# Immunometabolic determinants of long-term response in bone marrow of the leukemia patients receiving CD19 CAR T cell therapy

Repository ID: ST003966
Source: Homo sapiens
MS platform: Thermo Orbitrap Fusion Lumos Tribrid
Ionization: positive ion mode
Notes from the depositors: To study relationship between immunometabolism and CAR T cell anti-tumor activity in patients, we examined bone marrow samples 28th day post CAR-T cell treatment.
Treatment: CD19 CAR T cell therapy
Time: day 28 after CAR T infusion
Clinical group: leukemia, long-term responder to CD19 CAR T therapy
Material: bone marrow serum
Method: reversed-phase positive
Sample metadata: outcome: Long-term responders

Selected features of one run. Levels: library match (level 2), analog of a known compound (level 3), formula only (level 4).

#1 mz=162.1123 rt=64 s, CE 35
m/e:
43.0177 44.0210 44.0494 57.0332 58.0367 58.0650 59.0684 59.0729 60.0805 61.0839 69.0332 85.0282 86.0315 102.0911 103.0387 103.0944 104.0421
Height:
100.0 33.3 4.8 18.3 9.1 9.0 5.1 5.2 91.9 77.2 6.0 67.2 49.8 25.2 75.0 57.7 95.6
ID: Ion formula C7H16NO3+; adduct and structure open. Confidence 1.00.
Peak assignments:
  m/z 103.0387 C4H7O3+ (C3H9N lost)
  m/z 102.0911 C5H12NO+ (C2H4O2 lost)
  m/z 85.0282 C4H5O2+ (C3H11NO lost)
  m/z 69.0332 C4H5O+ (C3H11NO2 lost)
  m/z 60.0805 C3H10N+
  m/z 58.0650 C3H8N+
  m/z 57.0332 C3H5O+
  m/z 44.0494 C2H6N+
  m/z 43.0177 C2H3O+

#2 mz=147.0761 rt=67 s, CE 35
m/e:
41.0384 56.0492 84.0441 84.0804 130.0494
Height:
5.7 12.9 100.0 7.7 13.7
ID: [M+H]+, C5H10N2O3, N=C(O)CCC(N)C(=O)O, Glutamine [level 2].
Peak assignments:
  m/z 130.0494 C5H8NO3+ (NH3 lost)
  m/z 84.0441 C4H6NO+ (CH5NO2 lost)
  m/z 56.0492 C3H6N+ (C2H5NO3 lost)

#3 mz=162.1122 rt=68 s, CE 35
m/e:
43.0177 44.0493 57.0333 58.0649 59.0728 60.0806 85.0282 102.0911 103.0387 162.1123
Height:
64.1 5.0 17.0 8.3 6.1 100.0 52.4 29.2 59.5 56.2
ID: Ion formula C7H16NO3+; adduct and structure open. Confidence 1.00.
Peak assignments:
  m/z 162.1123 precursor
  m/z 103.0387 C4H7O3+ (C3H9N lost)
  m/z 102.0911 C5H12NO+ (C2H4O2 lost)
  m/z 85.0282 C4H5O2+ (C3H11NO lost)
  m/z 60.0806 C3H10N+
  m/z 58.0649 C3H8N+
  m/z 57.0333 C3H5O+
  m/z 44.0493 C2H6N+
  m/z 43.0177 C2H3O+

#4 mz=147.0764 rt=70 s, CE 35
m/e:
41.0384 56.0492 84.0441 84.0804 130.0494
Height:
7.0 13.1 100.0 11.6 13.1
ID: Neutral formula C5H10N2O3 ([M+H]+); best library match Glutamine, SMILES N=C(O)CCC(N)C(=O)O.
Peak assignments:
  m/z 130.0494 C5H8NO3+ (NH3 lost)
  m/z 84.0441 C4H6NO+ (CH5NO2 lost)
  m/z 56.0492 C3H6N+ (C2H5NO3 lost)

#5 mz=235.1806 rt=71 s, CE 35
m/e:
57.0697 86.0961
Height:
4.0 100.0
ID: Ion C14H23N2O+, likely [M+H]+ of C14H22N2O; structure open. Confidence 0.99.
Peak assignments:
  m/z 86.0961 C5H12N+
  m/z 57.0697 C4H9+

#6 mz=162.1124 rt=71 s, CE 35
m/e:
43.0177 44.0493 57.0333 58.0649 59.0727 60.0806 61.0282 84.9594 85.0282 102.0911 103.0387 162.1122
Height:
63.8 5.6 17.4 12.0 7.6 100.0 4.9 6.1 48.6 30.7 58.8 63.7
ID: Ion formula C7H16NO3+; adduct and structure open. Confidence 1.00.
Peak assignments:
  m/z 162.1122 precursor
  m/z 103.0387 C4H7O3+ (C3H9N lost)
  m/z 102.0911 C5H12NO+ (C2H4O2 lost)
  m/z 85.0282 C4H5O2+ (C3H11NO lost)
  m/z 61.0282 C2H5O2+
  m/z 60.0806 C3H10N+
  m/z 58.0649 C3H8N+
  m/z 57.0333 C3H5O+
  m/z 44.0493 C2H6N+
  m/z 43.0177 C2H3O+

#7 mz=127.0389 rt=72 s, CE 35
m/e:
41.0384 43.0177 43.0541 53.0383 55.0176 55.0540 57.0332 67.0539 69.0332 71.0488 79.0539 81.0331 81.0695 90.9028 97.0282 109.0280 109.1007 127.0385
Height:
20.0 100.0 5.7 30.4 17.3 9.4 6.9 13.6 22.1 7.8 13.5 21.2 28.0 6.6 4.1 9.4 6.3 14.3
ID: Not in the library, but it fragments like 4-hydroxy-3,5,6-trimethyl-2H-pyran-2-one (Cc1oc(=O)c(C)c(O)c1C) offset by -28.0313 = -C2H4. 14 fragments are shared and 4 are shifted. Formula C6H6O3, [M+H]+. The formula is firmer than the structure.
Peak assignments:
  m/z 127.0385 precursor
  m/z 81.0331 C5H5O+ (CH2O2 lost)
  m/z 71.0488 C4H7O+ (C2O2 lost)
  m/z 69.0332 C4H5O+ (C2H2O2 lost)
  m/z 57.0332 C3H5O+ (C3H2O2 lost)
  m/z 55.0540 C4H7+ (C2O3 lost)
  m/z 55.0176 C3H3O+ (C3H4O2 lost)
  m/z 53.0383 C4H5+ (C2H2O3 lost)
  m/z 43.0541 C3H7+ (C3O3 lost)
  m/z 43.0177 C2H3O+ (C4H4O2 lost)
  m/z 41.0384 C3H5+ (C3H2O3 lost)

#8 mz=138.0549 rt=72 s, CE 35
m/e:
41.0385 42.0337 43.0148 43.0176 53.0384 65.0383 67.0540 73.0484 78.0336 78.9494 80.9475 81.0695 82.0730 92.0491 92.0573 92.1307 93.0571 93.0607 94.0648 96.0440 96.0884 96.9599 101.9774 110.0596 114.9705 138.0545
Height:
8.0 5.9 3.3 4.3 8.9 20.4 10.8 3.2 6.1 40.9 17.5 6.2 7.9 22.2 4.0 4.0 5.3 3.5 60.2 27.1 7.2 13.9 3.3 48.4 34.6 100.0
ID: Ion formula C7H8NO2+; adduct and structure open. Likely class: Pyridines and derivatives. Confidence 1.00.
Peak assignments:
  m/z 138.0545 precursor
  m/z 110.0596 C6H8NO+ (CO lost)
  m/z 96.0440 C5H6NO+ (C2H2O lost)
  m/z 94.0648 C6H8N+ (CO2 lost)
  m/z 92.0491 C6H6N+ (CH2O2 lost)
  m/z 78.0336 C5H4N+ (C2H4O2 lost)
  m/z 67.0540 C5H7+ (C2HNO2 lost)
  m/z 65.0383 C5H5+ (C2H3NO2 lost)
  m/z 53.0384 C4H5+ (C3H3NO2 lost)
  m/z 43.0176 C2H3O+ (C5H5NO lost)
  m/z 42.0337 C2H4N+ (C5H4O2 lost)
  m/z 41.0385 C3H5+ (C4H3NO2 lost)
